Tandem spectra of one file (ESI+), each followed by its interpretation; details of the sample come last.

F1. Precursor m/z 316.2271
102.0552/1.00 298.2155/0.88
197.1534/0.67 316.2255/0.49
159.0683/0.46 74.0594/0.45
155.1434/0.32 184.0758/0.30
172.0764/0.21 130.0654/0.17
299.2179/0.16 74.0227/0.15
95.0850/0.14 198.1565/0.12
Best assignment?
Ion formula C20H30NO2+; adduct and structure open. Estimated probability 0.96. RT 867 s.
Peaks: m/z 316.2255 precursor | m/z 197.1534 C12H21O2+ | m/z 172.0764 C11H10NO+ | m/z 159.0683 C10H9NO+• | m/z 155.1434 C10H19O+ | m/z 130.0654 C9H8N+ | m/z 102.0552 C4H8NO2+ | m/z 95.0850 C7H11+ | m/z 74.0594 C3H8NO+

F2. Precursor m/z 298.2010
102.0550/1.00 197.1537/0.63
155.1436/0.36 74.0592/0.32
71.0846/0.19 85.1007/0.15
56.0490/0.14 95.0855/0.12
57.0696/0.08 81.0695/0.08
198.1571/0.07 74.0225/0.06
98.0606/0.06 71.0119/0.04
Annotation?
3-oxo-C12 homoserine lactone, C16H27NO4, [M+H]+, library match (level 2). SMILES CCCCCCCCCC(=O)CC(=O)NC1CCOC1=O. Class: Organic acids and derivatives > Carboxylic acids and derivatives. RT 867 s.
Peaks: m/z 197.1537 C12H21O2+ | m/z 155.1436 C10H19O+ | m/z 102.0550 C4H8NO2+ | m/z 98.0606 C5H8NO+ | m/z 95.0855 C7H11+ | m/z 85.1007 C6H13+ | m/z 81.0695 C6H9+ | m/z 74.0592 C3H8NO+ | m/z 57.0696 C4H9+ | m/z 56.0490 C3H6N+

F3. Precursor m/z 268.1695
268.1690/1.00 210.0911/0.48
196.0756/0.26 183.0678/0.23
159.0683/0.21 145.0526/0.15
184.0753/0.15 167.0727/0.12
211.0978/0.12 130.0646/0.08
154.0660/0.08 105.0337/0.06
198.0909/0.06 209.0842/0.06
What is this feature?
Ion C18H22NO+; neutral C18H21NO, RDBE 9; structure open. RT 867 s.
Peaks: m/z 268.1690 precursor | m/z 210.0911 C14H12NO+ (C4H10 lost) | m/z 198.0909 C13H12NO+ (C5H10 lost) | m/z 196.0756 C13H10NO+ (C5H12 lost) | m/z 184.0753 C12H10NO+ (C6H12 lost) | m/z 183.0678 C12H9NO+• | m/z 167.0727 C12H9N+• | m/z 159.0683 C10H9NO+• | m/z 154.0660 C11H8N+ | m/z 145.0526 C9H7NO+• | m/z 130.0646 C9H8N+ | m/z 105.0337 C7H5O+

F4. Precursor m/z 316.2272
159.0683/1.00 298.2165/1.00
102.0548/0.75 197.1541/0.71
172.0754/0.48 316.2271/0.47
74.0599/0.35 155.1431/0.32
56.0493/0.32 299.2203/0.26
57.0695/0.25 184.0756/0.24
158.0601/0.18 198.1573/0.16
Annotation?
Ion C20H30NO2+, likely [M+H]+ of C20H29NO2; structure open. Class: Quinolines and derivatives. Estimated probability 0.95. RT 867 s.
Chance of each structure for C20H29NO2 [M+H]+: CCCCCCCCC(O)CCc1cc(=O)c2ccccc2[nH]1 (in silico): 0.04 | 1-oxido-2-undecyl-1H-quinolin-1-ium-4-one, CCCCCCCCCCCC1=CC(=O)c2ccccc2[NH+]1[O-]: 0.03 | CCCCCCCCCC(O)Cc1cc(=O)c2ccccc2[nH]1 (in silico): 0.03 | none of these: 0.90
Peaks: m/z 316.2271 precursor | m/z 298.2165 C20H28NO+ (H2O lost) | m/z 197.1541 C12H21O2+ | m/z 172.0754 C11H10NO+ | m/z 159.0683 C10H9NO+• | m/z 158.0601 C10H8NO+ | m/z 155.1431 C10H19O+ | m/z 102.0548 C4H8NO2+ | m/z 74.0599 C3H8NO+ | m/z 57.0695 C4H9+ | m/z 56.0493 C3H6N+

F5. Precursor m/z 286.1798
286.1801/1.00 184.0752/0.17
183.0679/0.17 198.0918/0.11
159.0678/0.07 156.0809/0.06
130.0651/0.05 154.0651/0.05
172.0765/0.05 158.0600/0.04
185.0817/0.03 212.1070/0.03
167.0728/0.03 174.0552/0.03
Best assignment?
C18H23NO2, [M+H]+: CCCCCC=CCc1c(C)c(O)c2ccccc2[n+]1[O-] or an isomer (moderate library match). RT 868 s.
Peaks: m/z 286.1801 precursor | m/z 212.1070 C14H14NO+ (C4H10O lost) | m/z 198.0918 C13H12NO+ (C5H12O lost) | m/z 184.0752 C12H10NO+ | m/z 183.0679 C12H9NO+• | m/z 174.0552 C10H8NO2+ | m/z 172.0765 C11H10NO+ | m/z 159.0678 C10H9NO+• | m/z 158.0600 C10H8NO+ | m/z 156.0809 C11H10N+ | m/z 130.0651 C9H8N+

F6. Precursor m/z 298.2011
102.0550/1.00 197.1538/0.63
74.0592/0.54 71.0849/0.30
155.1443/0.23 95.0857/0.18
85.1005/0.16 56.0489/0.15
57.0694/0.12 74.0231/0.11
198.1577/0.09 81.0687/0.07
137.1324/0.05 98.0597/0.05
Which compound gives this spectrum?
Level 2: 3-oxo-C12 homoserine lactone | C16H27NO4 | [M+H]+ | CCCCCCCCCC(=O)CC(=O)NC1CCOC1=O. (Organic acids and derivatives > Carboxylic acids and derivatives). RT 868 s.
Peaks: m/z 197.1538 C12H21O2+ | m/z 137.1324 C10H17+ | m/z 102.0550 C4H8NO2+ | m/z 98.0597 C5H8NO+ | m/z 95.0857 C7H11+ | m/z 85.1005 C6H13+ | m/z 74.0592 C3H8NO+ | m/z 74.0231 C2H4NO2+ | m/z 71.0849 C5H11+ | m/z 57.0694 C4H9+ | m/z 56.0489 C3H6N+

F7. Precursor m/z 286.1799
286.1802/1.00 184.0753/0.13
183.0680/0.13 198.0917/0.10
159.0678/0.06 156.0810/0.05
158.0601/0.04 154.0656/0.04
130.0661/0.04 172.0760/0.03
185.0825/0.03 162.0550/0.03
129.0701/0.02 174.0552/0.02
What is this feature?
Level 3: C18H23NO2 | [M+H]+ | CCCCCC=CCc1c(C)c(O)c2ccccc2[n+]1[O-] or isomer. RT 868 s.
Peaks: m/z 286.1802 precursor | m/z 198.0917 C13H12NO+ (C5H12O lost) | m/z 184.0753 C12H10NO+ | m/z 183.0680 C12H9NO+• | m/z 174.0552 C10H8NO2+ | m/z 172.0760 C11H10NO+ | m/z 162.0550 C9H8NO2+ | m/z 159.0678 C10H9NO+• | m/z 158.0601 C10H8NO+ | m/z 156.0810 C11H10N+ | m/z 130.0661 C9H8N+

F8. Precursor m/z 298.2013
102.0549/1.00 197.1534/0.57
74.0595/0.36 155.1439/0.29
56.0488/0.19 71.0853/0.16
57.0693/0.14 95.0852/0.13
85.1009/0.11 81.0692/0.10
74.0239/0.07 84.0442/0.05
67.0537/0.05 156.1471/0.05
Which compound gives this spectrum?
[M+H]+ of 3-oxo-C12 homoserine lactone (C16H27NO4); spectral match. CCCCCCCCCC(=O)CC(=O)NC1CCOC1=O. Belongs to Carboxylic acids and derivatives. RT 872 s.
Peaks: m/z 197.1534 C12H21O2+ | m/z 155.1439 C10H19O+ | m/z 102.0549 C4H8NO2+ | m/z 95.0852 C7H11+ | m/z 85.1009 C6H13+ | m/z 84.0442 C4H6NO+ | m/z 81.0692 C6H9+ | m/z 74.0595 C3H8NO+ | m/z 74.0239 C2H4NO2+ | m/z 71.0853 C5H11+ | m/z 67.0537 C5H7+ | m/z 57.0693 C4H9+ | m/z 56.0488 C3H6N+

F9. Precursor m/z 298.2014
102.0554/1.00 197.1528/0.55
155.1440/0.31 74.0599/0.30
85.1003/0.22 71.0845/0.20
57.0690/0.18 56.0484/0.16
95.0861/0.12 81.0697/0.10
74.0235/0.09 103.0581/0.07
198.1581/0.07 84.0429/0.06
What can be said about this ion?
Putatively 3-oxo-C12 homoserine lactone (C16H27NO4, [M+H]+): C(=O)(CC(=O)CCCCCCCCC)NC1CCOC1=O. Compound class: Organic acids and derivatives > Carboxylic acids and derivatives. RT 876 s.
Peaks: m/z 155.1440 C10H19O+ | m/z 102.0554 C4H8NO2+ | m/z 95.0861 C7H11+ | m/z 81.0697 C6H9+ | m/z 74.0599 C3H8NO+ | m/z 74.0235 C2H4NO2+ | m/z 57.0690 C4H9+

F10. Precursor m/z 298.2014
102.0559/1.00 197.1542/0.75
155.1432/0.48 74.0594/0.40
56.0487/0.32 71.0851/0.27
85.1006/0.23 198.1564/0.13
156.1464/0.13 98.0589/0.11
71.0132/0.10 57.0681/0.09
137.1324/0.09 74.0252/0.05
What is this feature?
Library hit: 3-oxo-C12 homoserine lactone; C16H27NO4; [M+H]+; CCCCCCCCCC(=O)CC(=O)NC1CCOC1=O. Belongs to Organic acids and derivatives > Carboxylic acids and derivatives. RT 877 s.
Peaks: m/z 197.1542 C12H21O2+ | m/z 155.1432 C10H19O+ | m/z 137.1324 C10H17+ | m/z 102.0559 C4H8NO2+ | m/z 85.1006 C6H13+ | m/z 74.0594 C3H8NO+ | m/z 71.0851 C5H11+ | m/z 71.0132 C3H3O2+ | m/z 56.0487 C3H6N+

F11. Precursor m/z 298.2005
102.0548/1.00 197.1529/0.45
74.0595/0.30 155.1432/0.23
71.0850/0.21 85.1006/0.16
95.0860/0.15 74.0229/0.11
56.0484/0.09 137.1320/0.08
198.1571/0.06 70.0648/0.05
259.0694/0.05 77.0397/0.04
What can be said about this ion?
[M+H]+ of C16H27NO4: 3-oxo-C12 homoserine lactone, CCCCCCCCCC(=O)CC(=O)NC1CCOC1=O. Class: Carboxylic acids and derivatives. Estimated probability 0.93. RT 878 s.
Chance of each structure for C16H27NO4 [M+H]+: 3-oxo-C12 homoserine lactone, CCCCCCCCCC(=O)CC(=O)NC1CCOC1=O: 0.93 | none of these: 0.07
Peaks: m/z 155.1432 C10H19O+ | m/z 137.1320 C10H17+ | m/z 102.0548 C4H8NO2+ | m/z 95.0860 C7H11+ | m/z 85.1006 C6H13+ | m/z 74.0595 C3H8NO+ | m/z 74.0229 C2H4NO2+ | m/z 71.0850 C5H11+ | m/z 70.0648 C4H8N+

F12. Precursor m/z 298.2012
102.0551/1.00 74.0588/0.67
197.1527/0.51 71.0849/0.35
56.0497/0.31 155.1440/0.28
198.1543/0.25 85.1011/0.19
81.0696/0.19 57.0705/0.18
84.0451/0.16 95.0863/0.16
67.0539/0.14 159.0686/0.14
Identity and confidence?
[M+H]+ of C16H27NO4: 3-oxo-C12 homoserine lactone, CCCCCCCCCC(=O)CC(=O)NC1CCOC1=O. Class: Carboxylic acids and derivatives. Estimated probability 0.91. RT 878 s.
Chance of each structure for C16H27NO4 [M+H]+: 3-oxo-C12 homoserine lactone, CCCCCCCCCC(=O)CC(=O)NC1CCOC1=O: 0.91 | none of these: 0.09
Peaks: m/z 159.0686 C10H9NO+• | m/z 155.1440 C10H19O+ | m/z 102.0551 C4H8NO2+ | m/z 95.0863 C7H11+ | m/z 85.1011 C6H13+ | m/z 84.0451 C4H6NO+ | m/z 81.0696 C6H9+ | m/z 71.0849 C5H11+ | m/z 67.0539 C5H7+ | m/z 57.0705 C4H9+ | m/z 56.0497 C3H6N+

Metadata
Organism: Pseudomonas aeruginosa
Instrument: timsTOF Pro
Study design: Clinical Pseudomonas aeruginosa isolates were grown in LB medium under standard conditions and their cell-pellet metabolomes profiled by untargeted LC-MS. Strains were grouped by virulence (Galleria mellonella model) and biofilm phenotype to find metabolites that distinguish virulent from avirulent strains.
Run details: extract: methanol; strain: isolate ZG302383; method: reversed-phase C18 LC-MS, ESI positive, timsTOF Pro; time: grown to OD600 about 2; medium: LB medium; material: bacterial cell pellet
Study: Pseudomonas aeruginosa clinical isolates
Tags: Pseudomonas aeruginosa
MassIVE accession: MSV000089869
